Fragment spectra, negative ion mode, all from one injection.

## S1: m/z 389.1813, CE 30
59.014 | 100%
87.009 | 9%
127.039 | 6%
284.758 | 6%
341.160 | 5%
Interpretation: Ion formula C18H29O9-; adduct and structure open. Retention time: 450 s.
Assigned peaks: 341.160 C17H25O7-; 127.039 C6H7O3-; 87.009 C3H3O3-; 59.014 C2H3O2-

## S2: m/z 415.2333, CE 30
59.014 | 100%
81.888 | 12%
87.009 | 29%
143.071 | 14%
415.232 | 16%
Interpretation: Ion formula C21H35O8-; adduct and structure open. Retention time: 451 s.
Assigned peaks: 415.232 C21H35O8- precursor; 143.071 C7H11O3-; 87.009 C3H3O3-; 59.014 C2H3O2-

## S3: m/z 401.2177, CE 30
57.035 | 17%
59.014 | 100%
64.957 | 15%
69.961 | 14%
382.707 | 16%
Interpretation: Ion formula C20H33O8-; adduct and structure open. Retention time: 451 s.
Assigned peaks: 59.014 C2H3O2-; 57.035 C3H5O-

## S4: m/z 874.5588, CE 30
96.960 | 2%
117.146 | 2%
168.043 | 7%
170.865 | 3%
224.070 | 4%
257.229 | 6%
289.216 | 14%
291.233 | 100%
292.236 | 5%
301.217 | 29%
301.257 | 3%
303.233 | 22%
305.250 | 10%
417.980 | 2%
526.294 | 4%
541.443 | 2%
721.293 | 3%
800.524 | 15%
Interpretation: Lipid: PC 39:8 (C47H78NO8P, [M+CH3COO]-). Retention time: 451 s.
Assigned peaks: 800.524 C46H75NO8P-; 303.233 C20H31O2-; 301.217 C20H29O2-; 291.233 C19H31O2-; 168.043 C4H11NO4P-

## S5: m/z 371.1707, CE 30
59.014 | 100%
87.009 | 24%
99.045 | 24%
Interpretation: Ion formula C18H27O8-; adduct and structure open. Retention time: 451 s.
Assigned peaks: 99.045 C5H7O2-; 87.009 C3H3O3-; 59.014 C2H3O2-

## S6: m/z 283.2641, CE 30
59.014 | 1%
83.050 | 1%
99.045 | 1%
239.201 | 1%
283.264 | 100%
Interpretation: Ion formula C18H35O2-; adduct and structure open. Possibly formed in the source. Retention time: 452 s.
Assigned peaks: 283.264 C18H35O2- precursor; 239.201 C15H27O2-; 99.045 C5H7O2-; 83.050 C5H7O-; 59.014 C2H3O2-

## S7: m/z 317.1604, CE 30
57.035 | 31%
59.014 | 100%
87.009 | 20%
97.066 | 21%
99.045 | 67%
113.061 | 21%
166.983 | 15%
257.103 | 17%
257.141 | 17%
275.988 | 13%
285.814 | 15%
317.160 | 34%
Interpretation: Ion formula C15H25O7-; adduct and structure open. Retention time: 452 s.
Assigned peaks: 317.160 C15H25O7- precursor; 257.103 C12H17O6-; 113.061 C6H9O2-; 99.045 C5H7O2-; 97.066 C6H9O-; 87.009 C3H3O3-; 59.014 C2H3O2-; 57.035 C3H5O-

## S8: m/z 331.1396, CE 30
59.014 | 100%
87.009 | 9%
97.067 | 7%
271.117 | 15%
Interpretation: Ion formula C15H23O8-; adduct and structure open. Retention time: 452 s.
Assigned peaks: 97.067 C6H9O-; 87.009 C3H3O3-; 59.014 C2H3O2-

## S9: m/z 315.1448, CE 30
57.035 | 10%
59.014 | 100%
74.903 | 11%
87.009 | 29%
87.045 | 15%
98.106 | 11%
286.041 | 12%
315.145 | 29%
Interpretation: Ion formula C15H23O7-; adduct and structure open. Retention time: 452 s.
Assigned peaks: 315.145 C15H23O7- precursor; 87.045 C4H7O2-; 87.009 C3H3O3-; 59.014 C2H3O2-; 57.035 C3H5O-

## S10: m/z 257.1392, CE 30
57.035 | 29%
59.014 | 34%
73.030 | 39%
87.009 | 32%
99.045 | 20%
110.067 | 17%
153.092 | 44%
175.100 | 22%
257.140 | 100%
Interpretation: Ion formula C13H21O5-; adduct and structure open. Retention time: 452 s.
Assigned peaks: 257.140 C13H21O5- precursor; 153.092 C9H13O2-; 99.045 C5H7O2-; 87.009 C3H3O3-; 73.030 C3H5O2-; 59.014 C2H3O2-; 57.035 C3H5O-

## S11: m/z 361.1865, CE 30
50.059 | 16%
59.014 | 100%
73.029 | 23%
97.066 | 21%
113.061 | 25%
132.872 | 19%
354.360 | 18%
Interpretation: Ion formula C17H29O8-; adduct and structure open. Retention time: 452 s.
Assigned peaks: 113.061 C6H9O2-; 97.066 C6H9O-; 73.029 C3H5O2-; 59.014 C2H3O2-

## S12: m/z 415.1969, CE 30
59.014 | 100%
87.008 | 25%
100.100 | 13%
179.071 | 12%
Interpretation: Ion formula C20H31O9-; adduct and structure open. Retention time: 452 s.
Assigned peaks: 179.071 C10H11O3-; 87.008 C3H3O3-; 59.014 C2H3O2-

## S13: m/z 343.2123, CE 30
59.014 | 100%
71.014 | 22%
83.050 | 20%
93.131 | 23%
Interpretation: Ion formula C18H31O6-; adduct and structure open. Retention time: 453 s.
Assigned peaks: 83.050 C5H7O-; 71.014 C3H3O2-; 59.014 C2H3O2-

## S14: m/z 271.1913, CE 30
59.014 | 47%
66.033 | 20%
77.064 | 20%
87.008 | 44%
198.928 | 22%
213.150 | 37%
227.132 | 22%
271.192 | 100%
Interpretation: Ion formula C15H27O4-; adduct and structure open. Retention time: 453 s.
Assigned peaks: 271.192 C15H27O4- precursor; 213.150 C12H21O3-; 87.008 C3H3O3-; 59.014 C2H3O2-

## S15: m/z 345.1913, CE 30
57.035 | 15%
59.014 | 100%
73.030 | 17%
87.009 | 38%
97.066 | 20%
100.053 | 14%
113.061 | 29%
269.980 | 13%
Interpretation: Ion formula C17H29O7-; adduct and structure open. Retention time: 453 s.
Assigned peaks: 113.061 C6H9O2-; 97.066 C6H9O-; 87.009 C3H3O3-; 73.030 C3H5O2-; 59.014 C2H3O2-; 57.035 C3H5O-

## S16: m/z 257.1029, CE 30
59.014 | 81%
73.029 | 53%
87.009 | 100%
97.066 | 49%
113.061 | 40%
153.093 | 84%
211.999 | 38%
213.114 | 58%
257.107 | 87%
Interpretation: Ion formula C12H17O6-; adduct and structure open. Retention time: 453 s.
Assigned peaks: 153.093 C9H13O2-; 113.061 C6H9O2-; 97.066 C6H9O-; 87.009 C3H3O3-; 73.029 C3H5O2-; 59.014 C2H3O2-

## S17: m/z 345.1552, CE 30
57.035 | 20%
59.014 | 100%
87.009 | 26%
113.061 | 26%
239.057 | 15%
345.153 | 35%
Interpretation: Ion formula C16H25O8-; adduct and structure open. Retention time: 453 s.
Assigned peaks: 345.153 C16H25O8- precursor; 113.061 C6H9O2-; 87.009 C3H3O3-; 59.014 C2H3O2-; 57.035 C3H5O-

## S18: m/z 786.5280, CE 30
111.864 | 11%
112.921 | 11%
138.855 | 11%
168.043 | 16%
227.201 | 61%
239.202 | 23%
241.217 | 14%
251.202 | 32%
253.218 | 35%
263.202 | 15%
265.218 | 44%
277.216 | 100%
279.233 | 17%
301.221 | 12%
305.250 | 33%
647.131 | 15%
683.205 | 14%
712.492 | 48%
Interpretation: Level 3: PC 32:3 | C40H74NO8P | [M+CH3COO]-. Retention time: 454 s.
Assigned peaks: 712.492 C39H71NO8P-; 279.233 C18H31O2-; 265.218 C17H29O2-; 263.202 C17H27O2-; 251.202 C16H27O2-; 241.217 C15H29O2-; 239.202 C15H27O2-; 227.201 C14H27O2-; 168.043 C4H11NO4P-

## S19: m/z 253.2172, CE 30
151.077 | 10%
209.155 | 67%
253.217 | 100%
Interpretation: Ion C16H29O2-, likely [M-H]- of C16H30O2; structure open. Retention time: 454 s.
Assigned peaks: 253.217 C16H29O2- precursor; 209.155 C13H21O2-

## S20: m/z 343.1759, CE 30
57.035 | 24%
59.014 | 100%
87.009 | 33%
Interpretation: Ion formula C17H27O7-; adduct and structure open. Retention time: 454 s.
Assigned peaks: 87.009 C3H3O3-; 59.014 C2H3O2-; 57.035 C3H5O-

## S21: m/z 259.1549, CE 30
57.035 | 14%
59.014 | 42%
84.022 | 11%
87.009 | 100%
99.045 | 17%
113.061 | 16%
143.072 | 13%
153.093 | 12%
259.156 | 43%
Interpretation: Ion formula C13H23O5-; adduct and structure open. Retention time: 454 s.
Assigned peaks: 259.156 C13H23O5- precursor; 153.093 C9H13O2-; 143.072 C7H11O3-; 113.061 C6H9O2-; 99.045 C5H7O2-; 87.009 C3H3O3-; 59.014 C2H3O2-; 57.035 C3H5O-

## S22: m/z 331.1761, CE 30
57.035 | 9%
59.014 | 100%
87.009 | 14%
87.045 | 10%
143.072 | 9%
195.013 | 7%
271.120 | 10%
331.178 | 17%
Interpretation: Ion formula C16H27O7-; adduct and structure open. Retention time: 454 s.
Assigned peaks: 331.178 C16H27O7- precursor; 143.072 C7H11O3-; 87.045 C4H7O2-; 87.009 C3H3O3-; 59.014 C2H3O2-; 57.035 C3H5O-

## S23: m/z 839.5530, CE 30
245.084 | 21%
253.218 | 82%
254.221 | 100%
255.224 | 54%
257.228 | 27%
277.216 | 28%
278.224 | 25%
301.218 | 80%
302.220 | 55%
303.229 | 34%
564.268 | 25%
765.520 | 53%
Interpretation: Unknown. Retention time: 454 s.

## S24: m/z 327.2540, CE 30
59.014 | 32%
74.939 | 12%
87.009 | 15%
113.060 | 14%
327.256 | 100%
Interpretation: Ion formula C19H35O4-; adduct and structure open. Retention time: 454 s.
Assigned peaks: 327.256 C19H35O4- precursor; 113.060 C6H9O2-; 87.009 C3H3O3-; 59.014 C2H3O2-

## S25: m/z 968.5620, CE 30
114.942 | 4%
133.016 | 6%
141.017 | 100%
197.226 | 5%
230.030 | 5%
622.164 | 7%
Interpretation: Not annotated. Retention time: 454 s.

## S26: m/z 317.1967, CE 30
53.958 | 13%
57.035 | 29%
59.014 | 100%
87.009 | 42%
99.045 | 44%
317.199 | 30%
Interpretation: Ion formula C16H29O6-; adduct and structure open. Retention time: 454 s.
Assigned peaks: 317.199 C16H29O6- precursor; 99.045 C5H7O2-; 87.009 C3H3O3-; 59.014 C2H3O2-; 57.035 C3H5O-

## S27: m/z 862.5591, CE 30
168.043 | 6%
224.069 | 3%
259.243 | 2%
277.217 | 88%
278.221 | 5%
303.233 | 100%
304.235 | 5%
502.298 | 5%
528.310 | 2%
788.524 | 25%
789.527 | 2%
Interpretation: [M+CH3COO]- of PC 18:3_20:4, C46H78NO8P (rule-based lipid annotation). Retention time: 455 s.
Assigned peaks: 788.524 C45H75NO8P-; 303.233 C20H31O2-; 277.217 C18H29O2-; 168.043 C4H11NO4P-

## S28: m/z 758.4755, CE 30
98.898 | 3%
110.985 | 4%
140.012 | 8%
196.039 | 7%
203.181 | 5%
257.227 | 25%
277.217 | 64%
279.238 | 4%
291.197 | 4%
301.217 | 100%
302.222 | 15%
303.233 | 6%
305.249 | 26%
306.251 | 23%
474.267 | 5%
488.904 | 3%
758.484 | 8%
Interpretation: Level 3: PE 18:3_20:5 | C43H70NO8P | [M-H]-. Retention time: 455 s.
Assigned peaks: 758.484 C43H69NO8P- precursor; 305.249 C20H33O2-; 303.233 C20H31O2-; 301.217 C20H29O2-; 277.217 C18H29O2-; 257.227 C19H29-; 203.181 C15H23-; 196.039 C5H11NO5P-; 140.012 C2H7NO4P-

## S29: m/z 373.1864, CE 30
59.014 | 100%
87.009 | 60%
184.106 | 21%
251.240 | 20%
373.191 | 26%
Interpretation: Ion formula C18H29O8-; adduct and structure open. Retention time: 455 s.
Assigned peaks: 373.191 C18H29O8- precursor; 87.009 C3H3O3-; 59.014 C2H3O2-

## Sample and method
Sample origin: Caenorhabditis elegans
Mass spectrometer: Thermo Orbitrap ID-X Tribrid
Preparation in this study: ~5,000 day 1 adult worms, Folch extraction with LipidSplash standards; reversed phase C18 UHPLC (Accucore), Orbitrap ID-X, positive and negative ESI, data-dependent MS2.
Genotype: wild type
Material: whole worms (day 1 adults)
Method: negative mode lipidomics, C18
Medium: NGM plates with OP50, 51 mM NaCl
Time: day 1 adult
Title: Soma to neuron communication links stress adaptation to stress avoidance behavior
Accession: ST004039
